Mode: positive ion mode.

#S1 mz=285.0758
267.0651;1000 "C16H11O4+ (H2O lost)",
153.0182;867 "C7H5O4+",
173.0596;244 "C11H9O2+",
221.0600;213 "C15H9O2+ (CH2O2 + H2O lost)",
285.0763;149 "precursor",
199.0745;140 "C13H11O2+ (C3H2O3 lost)",
183.0292;125 "C8H7O5+",
215.0705;119 "C13H11O3+ (C3H2O2 lost)",
55.0184;105 "C3H3O+",
133.0647;95 "C9H9O+",
197.0596;90 "C13H9O2+ (C3H4O3 lost)",
239.0702;87 "C15H11O3+ (CH2O2 lost)",
165.0174;85 "C8H5O4+",
249.0545;81 "C16H9O3+ (2 H2O lost)",
93.8922;51
ID: The ion is C16H13O5+. Elutes at 9.4 min.

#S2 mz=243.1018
243.1018;1000 "precursor",
225.0913;410 "C15H13O2+ (H2O lost)",
197.0962;170 "C14H13O+ (CH2O2 lost)",
179.0854;144 "C14H11+ (CH2O2 + H2O lost)",
123.0441;135 "C7H7O2+",
215.1073;108 "C14H15O2+ (CO lost)",
207.0806;77 "C15H11O+ (2 H2O lost)",
135.0440;71 "C8H7O2+",
182.0741;70
ID: The ion is C15H15O3+. Elutes at 9.6 min.

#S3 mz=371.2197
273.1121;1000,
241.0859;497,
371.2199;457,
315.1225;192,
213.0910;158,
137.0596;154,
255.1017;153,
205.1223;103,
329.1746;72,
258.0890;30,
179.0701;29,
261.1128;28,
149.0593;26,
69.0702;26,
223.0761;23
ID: No confident match or formula. Elutes at 9.8 min.

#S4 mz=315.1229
273.1122;1000 "C16H17O4+ (C2H2O lost)",
241.0861;967 "C15H13O3+ (C3H6O2 lost)",
213.0909;458 "C14H13O2+",
315.1240;226 "precursor",
255.1021;104 "C16H15O3+ (C2H4O2 lost)",
258.0892;77,
195.0801;77 "C14H11O+",
137.0596;72 "C8H9O2+",
59.0135;34
ID: The ion is C18H19O5+. Possibly an in-source product of S3. Elutes at 9.8 min.

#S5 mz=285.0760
183.0288;1000 "C8H7O5+",
165.0183;529 "C8H5O4+",
285.0759;113 "precursor",
191.0333;44 "C10H7O4+ (C6H6O lost)",
141.0183;33
ID: The ion is C16H13O5+. Elutes at 10.2 min.

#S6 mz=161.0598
105.0699;1000 "C8H9+ (C2O2 lost)",
133.0648;631 "C9H9O+ (CO lost)",
161.0598;234 "precursor",
115.0542;204 "C9H7+ (CH2O2 lost)",
103.0542;139 "C8H7+ (C2H2O2 lost)",
118.0413;108 "C8H6O+•",
79.0544;96 "C6H7+ (C4H2O2 lost)",
143.0603;60,
55.0183;32,
131.0492;32,
91.0542;31
ID: The ion is C10H9O2+. May be an in-source fragment. Elutes at 10.5 min.

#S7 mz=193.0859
133.0648;1000 "C9H9O+ (C2H4O2 lost)",
105.0699;666 "C8H9+ (C3H4O3 lost)",
118.0413;589 "C8H6O+•",
165.0910;381 "C10H13O2+ (CO lost)",
161.0598;370 "C10H9O2+ (CH4O lost)",
150.0676;336 "C9H10O2+•",
193.0859;331 "precursor",
124.0519;270 "C7H8O2+•",
103.0543;194 "C8H7+ (C3H6O3 lost)",
79.0544;147 "C6H7+",
135.0804;139 "C9H11O+ (C2H2O2 lost)",
91.0543;97 "C7H7+",
151.0754;92 "C9H11O2+ (C2H2O lost)",
134.0726;74,
137.0598;70 "C8H9O2+ (C3H4O lost)",
115.0543;61 "C9H7+ (C2H6O3 lost)",
122.0725;59,
121.0648;58 "C8H9O+ (C3H4O2 lost)",
135.0440;58 "C8H7O2+ (C3H6O lost)",
120.0570;55,
107.0491;50 "C7H7O+ (C4H6O2 lost)",
119.0491;44 "C8H7O+ (C3H6O2 lost)",
109.0649;40 "C7H9O+ (C4H4O2 lost)",
57.0340;38,
109.0285;34,
95.0492;33,
132.0570;29,
131.0493;28
ID: The ion is C11H13O3+. Elutes at 10.5 min.

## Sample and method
MS platform: Q Exactive
Preparation in this study: Natural product library plates analysed by LC-MS/MS, Q Exactive, positive ionisation mode.
Method: Q Exactive, positive mode
Material: natural product library plate
Study: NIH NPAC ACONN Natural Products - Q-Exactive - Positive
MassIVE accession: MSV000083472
